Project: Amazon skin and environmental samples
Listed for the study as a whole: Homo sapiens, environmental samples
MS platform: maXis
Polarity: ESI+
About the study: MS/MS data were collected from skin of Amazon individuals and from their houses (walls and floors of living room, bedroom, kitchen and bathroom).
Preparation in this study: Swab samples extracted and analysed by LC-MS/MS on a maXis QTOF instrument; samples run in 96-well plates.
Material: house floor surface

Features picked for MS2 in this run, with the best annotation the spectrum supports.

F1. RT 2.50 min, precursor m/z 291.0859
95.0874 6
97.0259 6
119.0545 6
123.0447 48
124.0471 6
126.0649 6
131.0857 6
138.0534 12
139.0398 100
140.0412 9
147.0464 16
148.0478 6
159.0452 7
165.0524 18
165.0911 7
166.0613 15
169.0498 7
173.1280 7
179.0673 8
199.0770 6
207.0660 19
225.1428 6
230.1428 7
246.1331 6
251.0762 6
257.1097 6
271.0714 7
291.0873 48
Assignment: Ion formula C15H15O6+; adduct and structure open. Class: Flavonoids. Estimated probability 1.00.
Fragment ions: 123.0447 C7H7O2+ | 131.0857 C10H11+ | 139.0398 C7H7O3+ | 169.0498 C8H9O4+ | 207.0660 C11H11O4+ | 291.0873 precursor
Chance of each structure for C15H14O6 [M+H]+: epicatechin, Oc1cc(O)c2c(c1)OC(c1ccc(O)c(O)c1)C(O)C2 32% | O=C1C=CC(C2Oc3cc(O)cc(O)c3CC2O)CC1=O 6% | 3`,4,4`,5,7-Pentahydroxyflavan, Oc1cc(O)c2c(c1)OC(c1ccc(O)c(O)c1)CC2O 6% | 2-(2,3-dihydroxyphenyl)-3,4-dihydro-2H-chromene-3,5,7-triol, Oc1cc(O)c2c(c1)OC(c1cccc(O)c1O)C(O)C2 6% | none of these 50%

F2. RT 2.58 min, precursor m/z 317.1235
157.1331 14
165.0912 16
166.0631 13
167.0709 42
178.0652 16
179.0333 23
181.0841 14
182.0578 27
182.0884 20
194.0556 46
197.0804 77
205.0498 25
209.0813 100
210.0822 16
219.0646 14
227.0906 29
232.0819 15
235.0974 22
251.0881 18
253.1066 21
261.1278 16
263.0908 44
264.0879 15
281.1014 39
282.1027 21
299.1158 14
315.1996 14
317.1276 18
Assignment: Ion formula C14H21O8+; adduct and structure open. Possibly formed in the source. Estimated probability 1.00.
Fragment ions: 165.0912 C10H13O2+ | 166.0631 C9H10O3+• | 167.0709 C9H11O3+ | 182.0578 C9H10O4+• | 197.0804 C10H13O4+ | 205.0498 C11H9O4+ | 209.0813 C11H13O4+ | 219.0646 C12H11O4+ | 227.0906 C11H15O5+ | 235.0974 C13H15O4+ | 253.1066 C13H17O5+ | 263.0908 C14H15O5+ | 281.1014 C14H17O6+

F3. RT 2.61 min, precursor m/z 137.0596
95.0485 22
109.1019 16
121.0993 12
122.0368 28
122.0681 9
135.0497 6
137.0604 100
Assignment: Ion formula C8H9O2+; adduct and structure open. Possibly formed in the source. Estimated probability 0.99.
Fragment ions: 95.0485 C6H7O+ | 122.0368 C7H6O2+• | 137.0604 precursor

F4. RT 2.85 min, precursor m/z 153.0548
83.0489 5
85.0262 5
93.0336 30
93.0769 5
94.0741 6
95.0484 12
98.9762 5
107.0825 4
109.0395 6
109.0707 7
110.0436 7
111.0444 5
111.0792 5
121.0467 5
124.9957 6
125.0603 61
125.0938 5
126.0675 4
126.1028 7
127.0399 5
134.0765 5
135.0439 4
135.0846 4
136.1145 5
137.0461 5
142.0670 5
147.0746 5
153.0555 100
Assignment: Ion formula C8H9O3+; adduct and structure open. Estimated probability 1.00.
Fragment ions: 83.0489 C5H7O+ | 93.0336 C6H5O+ | 95.0484 C6H7O+ | 111.0444 C6H7O2+ | 125.0603 C7H9O2+ | 127.0399 C6H7O3+ | 135.0439 C8H7O2+ | 153.0555 precursor

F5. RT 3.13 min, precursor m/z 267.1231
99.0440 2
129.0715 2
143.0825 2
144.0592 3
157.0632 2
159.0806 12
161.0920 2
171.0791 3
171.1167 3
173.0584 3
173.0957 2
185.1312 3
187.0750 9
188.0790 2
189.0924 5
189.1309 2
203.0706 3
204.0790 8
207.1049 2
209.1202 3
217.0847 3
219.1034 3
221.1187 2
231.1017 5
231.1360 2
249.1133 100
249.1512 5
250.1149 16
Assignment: Likely formula C14H18O5 ([M+H]+, ion C14H19O5+). Estimated probability 0.93.
Fragment ions: 159.0806 C11H11O+ | 187.0750 C12H11O2+ | 231.1017 C14H15O3+ | 249.1133 C14H17O4+

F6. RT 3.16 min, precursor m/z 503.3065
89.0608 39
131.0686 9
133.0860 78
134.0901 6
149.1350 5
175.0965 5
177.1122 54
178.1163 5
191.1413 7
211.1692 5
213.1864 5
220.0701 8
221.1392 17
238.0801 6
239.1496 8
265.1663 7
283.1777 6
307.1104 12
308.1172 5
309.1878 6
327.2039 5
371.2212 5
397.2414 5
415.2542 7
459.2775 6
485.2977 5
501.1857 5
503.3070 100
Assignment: C22H46O12, seen as [M+H]+; assigned to undecaethylene glycol, OCCOCCOCCOCCOCCOCCOCCOCCOCCOCCOCCO. Class: Organooxygen compounds. Estimated probability 0.90.
Fragment ions: 89.0608 C4H9O2+ | 133.0860 C6H13O3+ | 175.0965 C8H15O4+ | 177.1122 C8H17O4+ | 211.1692 C13H23O2+ | 221.1392 C10H21O5+ | 239.1496 C10H23O6+ | 265.1663 C12H25O6+ | 397.2414 C18H37O9+ | 415.2542 C18H39O10+ | 459.2775 C20H43O11+ | 485.2977 C22H45O11+ | 503.3070 precursor
Chance of each structure for C22H46O12 [M+H]+: undecaethylene glycol, OCCOCCOCCOCCOCCOCCOCCOCCOCCOCCOCCO 90% | none of these 10%

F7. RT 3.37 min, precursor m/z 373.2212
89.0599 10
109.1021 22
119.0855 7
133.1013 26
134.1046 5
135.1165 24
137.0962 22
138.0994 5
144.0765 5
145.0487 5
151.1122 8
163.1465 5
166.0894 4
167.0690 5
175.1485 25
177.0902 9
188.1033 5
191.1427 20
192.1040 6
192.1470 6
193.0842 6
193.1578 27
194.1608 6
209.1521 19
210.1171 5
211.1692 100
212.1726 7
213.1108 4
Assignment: Likely formula C19H32O7 ([M+H]+, ion C19H33O7+). Estimated probability 0.96.
Fragment ions: 89.0599 C4H9O2+ | 109.1021 C8H13+ | 119.0855 C9H11+ | 133.1013 C10H13+ | 135.1165 C10H15+ | 137.0962 C9H13O+ | 145.0487 C6H9O4+ | 151.1122 C10H15O+ | 175.1485 C13H19+ | 177.0902 C11H13O2+ | 191.1427 C13H19O+ | 193.1578 C13H21O+ | 211.1692 C13H23O2+ | 213.1108 C11H17O4+

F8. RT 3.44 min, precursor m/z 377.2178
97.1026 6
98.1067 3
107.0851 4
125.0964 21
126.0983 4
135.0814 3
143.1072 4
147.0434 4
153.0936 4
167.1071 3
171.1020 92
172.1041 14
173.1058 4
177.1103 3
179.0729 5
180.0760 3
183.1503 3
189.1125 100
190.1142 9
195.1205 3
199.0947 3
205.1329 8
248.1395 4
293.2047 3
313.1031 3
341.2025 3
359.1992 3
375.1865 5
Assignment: Ion formula C18H33O8+; adduct and structure open. Class: Fatty Acyls. Estimated probability 1.00.
Fragment ions: 125.0964 C8H13O+ | 147.0434 C9H7O2+ | 171.1020 C9H15O3+ | 189.1125 C9H17O4+

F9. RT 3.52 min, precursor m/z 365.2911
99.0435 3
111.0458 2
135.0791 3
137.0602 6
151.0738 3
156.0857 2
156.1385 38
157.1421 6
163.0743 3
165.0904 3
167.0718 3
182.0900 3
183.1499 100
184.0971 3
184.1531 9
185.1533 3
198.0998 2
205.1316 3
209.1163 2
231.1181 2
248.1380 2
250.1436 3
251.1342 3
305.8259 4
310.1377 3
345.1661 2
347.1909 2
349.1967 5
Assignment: Ion formula C20H37N4O2+; adduct and structure open. Estimated probability 0.97.
Fragment ions: 137.0602 C8H9O2+ | 156.1385 C9H18NO+ | 183.1499 C10H19N2O+

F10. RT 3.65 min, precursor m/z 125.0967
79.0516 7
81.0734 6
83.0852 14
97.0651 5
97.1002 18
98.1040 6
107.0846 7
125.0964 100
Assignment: Ion formula C8H13O+; adduct and structure open. Estimated probability 1.00.
Fragment ions: 83.0852 C6H11+ | 97.0651 C6H9O+ | 97.1002 C7H13+ | 107.0846 C8H11+ | 125.0964 precursor

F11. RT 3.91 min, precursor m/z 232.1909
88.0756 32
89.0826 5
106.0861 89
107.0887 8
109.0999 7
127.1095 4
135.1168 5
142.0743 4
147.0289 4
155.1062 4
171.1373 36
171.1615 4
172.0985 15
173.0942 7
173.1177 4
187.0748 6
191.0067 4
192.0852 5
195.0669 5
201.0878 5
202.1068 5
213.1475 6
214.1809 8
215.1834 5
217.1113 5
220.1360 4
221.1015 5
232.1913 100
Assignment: Likely formula C12H25NO3 ([M+H]+, ion C12H26NO3+). Estimated probability 0.96.
Fragment ions: 88.0756 C4H10NO+ | 106.0861 C4H12NO2+ | 135.1168 C10H15+ | 155.1062 C9H15O2+ | 171.1373 C10H19O2+ | 173.1177 C9H17O3+ | 214.1809 C12H24NO2+ | 232.1913 precursor
Chance of each structure for C12H25NO3 [M+H]+: N,N-bis(2-hydroxyethyl)octanamide, CCCCCCCC(=O)N(CCO)CCO 45% | none of these 55%

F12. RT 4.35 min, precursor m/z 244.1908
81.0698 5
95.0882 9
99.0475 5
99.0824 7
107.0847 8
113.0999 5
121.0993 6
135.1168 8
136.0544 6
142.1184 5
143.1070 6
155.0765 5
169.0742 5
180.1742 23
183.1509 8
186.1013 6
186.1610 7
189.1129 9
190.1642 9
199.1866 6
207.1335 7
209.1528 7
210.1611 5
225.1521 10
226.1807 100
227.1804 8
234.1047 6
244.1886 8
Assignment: Likely formula C13H25NO3 ([M+H]+, ion C13H26NO3+). Estimated probability 0.90.
Fragment ions: 81.0698 C6H9+ | 107.0847 C8H11+ | 135.1168 C10H15+ | 143.1070 C8H15O2+ | 180.1742 C12H22N+ | 209.1528 C13H21O2+ | 226.1807 C13H24NO2+ | 244.1886 precursor
Chance of each structure for C13H25NO3 [M+H]+: N-Undecanoylglycine, CCCCCCCCCCC(=O)NCC(=O)O 31% | none of these 69%
